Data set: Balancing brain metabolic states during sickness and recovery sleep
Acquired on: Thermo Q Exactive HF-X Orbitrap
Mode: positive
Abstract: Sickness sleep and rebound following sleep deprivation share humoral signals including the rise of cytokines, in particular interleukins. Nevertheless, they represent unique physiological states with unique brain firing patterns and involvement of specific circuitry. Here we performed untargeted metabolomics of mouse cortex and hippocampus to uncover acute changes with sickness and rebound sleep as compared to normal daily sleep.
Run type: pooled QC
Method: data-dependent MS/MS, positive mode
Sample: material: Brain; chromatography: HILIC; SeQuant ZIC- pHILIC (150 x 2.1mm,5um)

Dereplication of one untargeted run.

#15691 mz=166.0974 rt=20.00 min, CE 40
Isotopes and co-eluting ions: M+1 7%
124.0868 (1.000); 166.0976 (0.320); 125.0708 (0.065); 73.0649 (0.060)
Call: Peaks explained: 125.0708 C6H9N2O+, 124.0868 C6H10N3+, 73.0649 C4H9O+. The ion is C8H12N3O+.

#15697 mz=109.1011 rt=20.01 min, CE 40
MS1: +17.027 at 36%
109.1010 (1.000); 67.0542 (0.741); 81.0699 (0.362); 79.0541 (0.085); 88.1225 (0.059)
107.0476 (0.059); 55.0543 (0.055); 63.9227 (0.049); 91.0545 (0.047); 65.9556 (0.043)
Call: Assigned ions: 81.0699 C6H9+, 79.0541 C6H7+, 67.0542 C5H7+, 55.0543 C4H7+. The ion is C8H13+.

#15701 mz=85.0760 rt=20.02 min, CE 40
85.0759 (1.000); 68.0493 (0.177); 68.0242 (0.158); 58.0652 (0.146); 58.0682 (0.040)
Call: Ion C4H9N2+, likely [M+H]+ of C4H8N2; structure open.

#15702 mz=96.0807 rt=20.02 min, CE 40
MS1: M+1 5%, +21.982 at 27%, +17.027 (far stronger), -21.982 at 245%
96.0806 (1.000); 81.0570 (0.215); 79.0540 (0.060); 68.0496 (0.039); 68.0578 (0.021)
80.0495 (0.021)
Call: Main product ions: 80.0495 C5H6N+, 79.0540 C6H7+, 68.0496 C4H6N+. The ion is C6H10N+.

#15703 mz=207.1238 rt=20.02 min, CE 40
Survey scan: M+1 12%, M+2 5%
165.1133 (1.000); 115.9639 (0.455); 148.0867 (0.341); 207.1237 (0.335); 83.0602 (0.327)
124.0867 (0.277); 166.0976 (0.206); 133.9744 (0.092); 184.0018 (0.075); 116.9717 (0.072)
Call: Fragment formulas: 166.0976 C8H12N3O+, 165.1133 C8H13N4+, 148.0867 C8H10N3+, 124.0867 C6H10N3+, 83.0602 C4H7N2+. The ion is C10H15N4O+.

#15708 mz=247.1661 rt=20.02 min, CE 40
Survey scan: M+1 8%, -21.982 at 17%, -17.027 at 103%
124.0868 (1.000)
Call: The ion is C12H19N6+.

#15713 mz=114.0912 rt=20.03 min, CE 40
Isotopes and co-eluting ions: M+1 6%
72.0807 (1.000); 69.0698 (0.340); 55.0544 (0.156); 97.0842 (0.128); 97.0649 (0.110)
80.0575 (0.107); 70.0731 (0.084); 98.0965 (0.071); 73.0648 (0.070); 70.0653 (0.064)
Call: Peaks explained: 97.0649 C6H9O+, 73.0648 C4H9O+, 72.0807 C4H10N+, 70.0653 C4H8N+, 69.0698 C5H9+, 55.0544 C4H7+. The ion is C6H12NO+.

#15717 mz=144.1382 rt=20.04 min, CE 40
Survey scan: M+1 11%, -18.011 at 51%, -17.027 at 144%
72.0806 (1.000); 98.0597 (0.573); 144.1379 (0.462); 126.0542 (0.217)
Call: The ion is C8H18NO+.

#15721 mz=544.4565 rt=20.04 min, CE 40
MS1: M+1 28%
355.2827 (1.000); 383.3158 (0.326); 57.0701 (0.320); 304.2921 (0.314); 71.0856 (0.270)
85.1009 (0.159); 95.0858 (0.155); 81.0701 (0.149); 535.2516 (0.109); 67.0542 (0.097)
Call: Peaks explained: 383.3158 C23H43O4+, 355.2827 C21H39O4+, 95.0858 C7H11+, 85.1009 C6H13+, 71.0856 C5H11+, 57.0701 C4H9+. Ion C31H62NO6+, likely [M+NH4]+ of C31H58O6; structure open. Class: Glycerolipids.

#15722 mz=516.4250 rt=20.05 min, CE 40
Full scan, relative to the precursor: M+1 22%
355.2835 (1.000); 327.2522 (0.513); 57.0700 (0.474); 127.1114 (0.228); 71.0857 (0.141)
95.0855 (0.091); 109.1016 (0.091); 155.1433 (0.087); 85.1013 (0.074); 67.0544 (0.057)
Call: Fragment formulas: 355.2835 C21H39O4+, 327.2522 C19H35O4+. Ion C29H58NO6+, likely [M+NH4]+ of C29H54O6; structure open.

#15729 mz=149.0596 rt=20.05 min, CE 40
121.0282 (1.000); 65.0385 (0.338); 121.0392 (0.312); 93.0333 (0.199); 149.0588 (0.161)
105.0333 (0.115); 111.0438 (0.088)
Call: Main product ions: 121.0282 C7H5O2+, 111.0438 C6H7O2+, 105.0333 C7H5O+, 93.0333 C6H5O+, 65.0385 C5H5+. The ion is C9H9O2+.
Structure candidates for C9H10O3 [M+H-H2O]+, most likely first: Ethyl salicylate, CCOC(=O)c1ccccc1O: 0.20 | 2-Ethoxybenzoic acid, CCOc1ccccc1C(=O)O: 0.03 | other: 0.77

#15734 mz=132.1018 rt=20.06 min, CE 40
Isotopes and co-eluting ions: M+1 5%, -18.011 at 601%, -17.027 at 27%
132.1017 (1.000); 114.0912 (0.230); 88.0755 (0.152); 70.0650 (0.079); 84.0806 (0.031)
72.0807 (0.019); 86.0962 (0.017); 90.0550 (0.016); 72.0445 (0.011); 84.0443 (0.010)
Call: Fragments: 114.0912 C6H12NO+, 88.0755 C4H10NO+, 86.0962 C5H12N+, 84.0806 C5H10N+, 70.0650 C4H8N+. Formula C6H13NO2, ion [M+H]+. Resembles 4-(2-Hydroxyethyl)morpholine (OCCN1CCOCC1) but not peak for peak; possibly an isomer.

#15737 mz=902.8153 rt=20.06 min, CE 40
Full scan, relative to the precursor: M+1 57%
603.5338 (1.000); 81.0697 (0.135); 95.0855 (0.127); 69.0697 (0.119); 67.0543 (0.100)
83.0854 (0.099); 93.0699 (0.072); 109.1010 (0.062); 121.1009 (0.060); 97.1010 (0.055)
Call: Fragments: 603.5338 C39H71O4+, 95.0855 C7H11+, 81.0697 C6H9+, 69.0697 C5H9+. [M+NH4]+ of TG 54:3, C57H104O6 (rule-based lipid annotation). Sum composition; the individual chains are not resolved.

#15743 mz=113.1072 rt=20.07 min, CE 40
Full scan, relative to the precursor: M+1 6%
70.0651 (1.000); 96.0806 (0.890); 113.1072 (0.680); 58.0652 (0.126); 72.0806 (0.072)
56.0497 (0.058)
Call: Fragment formulas: 96.0806 C6H10N+, 72.0806 C4H10N+, 70.0651 C4H8N+, 58.0652 C3H8N+. The ion is C6H13N2+.

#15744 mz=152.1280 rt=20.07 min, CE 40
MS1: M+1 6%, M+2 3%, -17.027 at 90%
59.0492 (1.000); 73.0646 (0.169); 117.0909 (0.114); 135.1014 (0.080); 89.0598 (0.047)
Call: Fragment formulas: 135.1014 C6H15O3+, 117.0909 C6H13O2+, 73.0646 C4H9O+, 59.0492 C3H7O+. Ion C6H18NO3+, likely [M+NH4]+ of C6H14O3; structure open. Class: Organooxygen compounds.

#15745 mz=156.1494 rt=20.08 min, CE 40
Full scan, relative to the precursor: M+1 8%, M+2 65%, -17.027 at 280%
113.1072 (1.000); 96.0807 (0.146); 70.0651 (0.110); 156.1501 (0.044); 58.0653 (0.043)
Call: Assigned ions: 113.1072 C6H13N2+, 96.0807 C6H10N+, 70.0651 C4H8N+, 58.0653 C3H8N+. Level 3: related to the [M+H]+ ion of 2-(Piperazin-1-yl)ethanamine, NCCN1CCNCC1, with +C2H2 (+26.0157 Da). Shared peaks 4, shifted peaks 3. That gives C8H17N3 ([M+H]+). Treat the relationship as a lead only.

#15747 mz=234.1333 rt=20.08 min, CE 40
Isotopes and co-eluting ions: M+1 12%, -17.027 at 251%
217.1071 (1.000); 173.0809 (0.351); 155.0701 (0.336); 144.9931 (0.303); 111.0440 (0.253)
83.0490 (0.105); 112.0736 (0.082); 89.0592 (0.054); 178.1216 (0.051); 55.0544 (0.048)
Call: Peaks explained: 217.1071 C10H17O5+, 173.0809 C8H13O4+, 155.0701 C8H11O3+. The ion is C10H20NO5+.

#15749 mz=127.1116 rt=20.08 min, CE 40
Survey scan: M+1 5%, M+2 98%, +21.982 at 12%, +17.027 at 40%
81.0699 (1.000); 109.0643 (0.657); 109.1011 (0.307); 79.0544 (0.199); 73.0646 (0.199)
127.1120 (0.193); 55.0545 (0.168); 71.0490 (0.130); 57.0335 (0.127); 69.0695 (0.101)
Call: Fragments: 109.1011 C8H13+, 81.0699 C6H9+. The ion is C8H15O+. Possibly formed in the source.

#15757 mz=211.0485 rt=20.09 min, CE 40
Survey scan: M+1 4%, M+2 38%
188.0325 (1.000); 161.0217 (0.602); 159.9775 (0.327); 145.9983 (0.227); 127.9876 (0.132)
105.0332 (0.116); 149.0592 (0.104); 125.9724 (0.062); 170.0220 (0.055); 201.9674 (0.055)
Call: Not annotated.

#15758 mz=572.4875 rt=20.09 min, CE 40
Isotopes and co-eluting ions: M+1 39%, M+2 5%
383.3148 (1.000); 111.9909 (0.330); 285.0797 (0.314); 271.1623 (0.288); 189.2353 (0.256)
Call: triacylglycerol; TG 30:0; C33H62O6; [M+NH4]+. Sum composition; the individual chains are not resolved.

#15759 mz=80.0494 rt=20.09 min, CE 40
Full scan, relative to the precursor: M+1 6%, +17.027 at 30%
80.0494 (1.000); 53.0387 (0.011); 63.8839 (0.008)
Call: The ion is C5H6N+. Possibly formed in the source.

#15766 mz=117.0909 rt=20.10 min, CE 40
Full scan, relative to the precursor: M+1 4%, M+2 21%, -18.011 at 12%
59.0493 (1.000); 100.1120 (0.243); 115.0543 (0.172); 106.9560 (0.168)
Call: The ion is C6H13O2+.

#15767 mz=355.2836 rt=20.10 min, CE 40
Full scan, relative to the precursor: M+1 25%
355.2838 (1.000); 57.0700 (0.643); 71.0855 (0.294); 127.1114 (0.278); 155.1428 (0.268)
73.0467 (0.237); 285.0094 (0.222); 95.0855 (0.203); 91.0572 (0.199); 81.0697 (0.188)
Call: Peaks explained: 71.0855 C5H11+, 57.0700 C4H9+. The ion is C21H39O4+. Possibly formed in the source.

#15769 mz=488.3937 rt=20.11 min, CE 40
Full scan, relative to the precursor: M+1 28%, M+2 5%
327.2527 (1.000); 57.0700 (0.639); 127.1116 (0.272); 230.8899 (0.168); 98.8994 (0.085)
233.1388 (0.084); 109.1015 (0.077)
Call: Fragment formulas: 327.2527 C19H35O4+, 233.1388 C11H21O5+, 127.1116 C8H15O+, 109.1015 C8H13+, 57.0700 C4H9+. The ion is C27H54NO6+.

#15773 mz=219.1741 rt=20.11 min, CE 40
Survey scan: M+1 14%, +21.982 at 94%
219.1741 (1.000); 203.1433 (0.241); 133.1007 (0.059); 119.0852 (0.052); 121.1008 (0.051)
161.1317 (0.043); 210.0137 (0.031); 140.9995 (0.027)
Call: Main product ions: 203.1433 C14H19O+, 133.1007 C10H13+, 121.1008 C9H13+, 119.0852 C9H11+. The ion is C15H23O+.

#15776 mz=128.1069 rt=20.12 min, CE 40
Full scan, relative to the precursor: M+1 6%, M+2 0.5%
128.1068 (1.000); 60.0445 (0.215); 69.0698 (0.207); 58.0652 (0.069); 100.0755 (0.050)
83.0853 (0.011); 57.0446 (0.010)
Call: Peaks explained: 69.0698 C5H9+, 60.0445 C2H6NO+. The ion is C7H14NO+.

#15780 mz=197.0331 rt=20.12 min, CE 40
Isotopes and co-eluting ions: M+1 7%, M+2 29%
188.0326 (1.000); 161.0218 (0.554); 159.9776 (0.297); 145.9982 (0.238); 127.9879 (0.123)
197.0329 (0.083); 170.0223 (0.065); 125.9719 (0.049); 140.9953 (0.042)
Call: No confident match or formula.

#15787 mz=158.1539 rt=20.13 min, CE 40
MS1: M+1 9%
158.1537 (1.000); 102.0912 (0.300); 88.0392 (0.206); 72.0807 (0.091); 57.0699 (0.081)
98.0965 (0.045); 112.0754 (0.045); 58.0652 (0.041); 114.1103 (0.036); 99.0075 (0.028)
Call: Fragment formulas: 102.0912 C5H12NO+, 98.0965 C6H12N+, 72.0807 C4H10N+, 57.0699 C4H9+. The ion is C9H20NO+.

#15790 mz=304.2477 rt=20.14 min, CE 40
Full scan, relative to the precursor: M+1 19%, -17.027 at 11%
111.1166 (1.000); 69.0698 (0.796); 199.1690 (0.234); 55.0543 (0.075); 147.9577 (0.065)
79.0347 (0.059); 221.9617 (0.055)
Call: Fragment formulas: 111.1166 C8H15+, 69.0698 C5H9+. The ion is C16H34NO4+.

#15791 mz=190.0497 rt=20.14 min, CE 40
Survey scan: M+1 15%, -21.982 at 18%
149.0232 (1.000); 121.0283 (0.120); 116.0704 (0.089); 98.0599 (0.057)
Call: Peaks explained: 149.0232 C8H5O3+, 121.0283 C7H5O2+. The ion is C10H8NO3+.

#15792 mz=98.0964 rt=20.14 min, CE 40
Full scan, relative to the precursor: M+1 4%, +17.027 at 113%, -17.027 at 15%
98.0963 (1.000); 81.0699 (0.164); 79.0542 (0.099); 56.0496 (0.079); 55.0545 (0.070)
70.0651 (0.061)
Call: Assigned ions: 81.0699 C6H9+, 70.0651 C4H8N+, 56.0496 C3H6N+, 55.0545 C4H7+. The ion is C6H12N+.

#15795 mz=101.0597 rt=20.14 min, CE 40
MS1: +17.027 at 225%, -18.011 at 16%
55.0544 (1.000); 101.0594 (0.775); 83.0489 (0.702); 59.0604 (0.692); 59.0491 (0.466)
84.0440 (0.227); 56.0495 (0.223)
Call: Ion C5H9O2+, likely [M+H]+ of C5H8O2; structure open.
Structure candidates for C5H8O2 [M+H]+, most likely first: 5-valerolactone, O=C1CCCCO1: 0.13 | 4-pentenoic acid, C=CCCC(=O)O: 0.08 | Gamma-Valerolactone, CC1CCC(=O)O1: 0.06 | Tiglic acid, CC=C(C)C(=O)O: 0.04 | Acetylacetone, CC(=O)CC(C)=O: 0.03 | other: 0.66

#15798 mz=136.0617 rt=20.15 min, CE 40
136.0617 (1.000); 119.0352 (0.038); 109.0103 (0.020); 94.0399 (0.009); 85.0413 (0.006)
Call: The ion is C5H6N5+. Class: Imidazopyrimidines.

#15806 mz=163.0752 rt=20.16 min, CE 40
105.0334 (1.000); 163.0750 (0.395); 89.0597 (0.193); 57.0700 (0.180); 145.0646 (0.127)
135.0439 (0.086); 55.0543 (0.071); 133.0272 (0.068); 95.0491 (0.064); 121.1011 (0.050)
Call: Assigned ions: 145.0646 C10H9O+, 135.0439 C8H7O2+, 105.0334 C7H5O+. The ion is C10H11O2+.
Structure candidates for C10H10O2 [M+H]+, most likely first: Benzoylacetone, CC(=O)CC(=O)c1ccccc1: 0.18 | other: 0.82

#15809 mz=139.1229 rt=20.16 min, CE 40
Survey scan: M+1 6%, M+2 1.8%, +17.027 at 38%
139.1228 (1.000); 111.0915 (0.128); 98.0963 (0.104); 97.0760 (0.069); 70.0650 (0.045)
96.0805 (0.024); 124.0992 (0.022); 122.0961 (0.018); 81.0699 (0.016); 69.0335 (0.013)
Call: Fragment formulas: 111.0915 C6H11N2+, 98.0963 C6H12N+, 97.0760 C5H9N2+. The ion is C8H15N2+.

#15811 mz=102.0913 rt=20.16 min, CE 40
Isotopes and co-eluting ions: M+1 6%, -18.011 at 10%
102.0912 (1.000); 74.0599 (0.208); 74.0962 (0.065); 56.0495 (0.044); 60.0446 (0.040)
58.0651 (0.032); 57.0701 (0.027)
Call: The ion is C5H12NO+.

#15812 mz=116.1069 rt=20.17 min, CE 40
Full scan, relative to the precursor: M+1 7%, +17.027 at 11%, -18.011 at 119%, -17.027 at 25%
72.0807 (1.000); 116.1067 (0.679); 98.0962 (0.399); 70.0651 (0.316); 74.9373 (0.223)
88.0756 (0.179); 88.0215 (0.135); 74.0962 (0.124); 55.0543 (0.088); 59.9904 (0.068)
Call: Assigned ions: 98.0962 C6H12N+, 72.0807 C4H10N+. The ion is C6H14NO+.

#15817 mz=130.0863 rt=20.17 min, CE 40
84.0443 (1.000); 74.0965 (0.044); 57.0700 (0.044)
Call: Fragments: 84.0443 C4H6NO+, 74.0965 C4H12N+, 57.0700 C4H9+. The ion is C6H12NO2+.
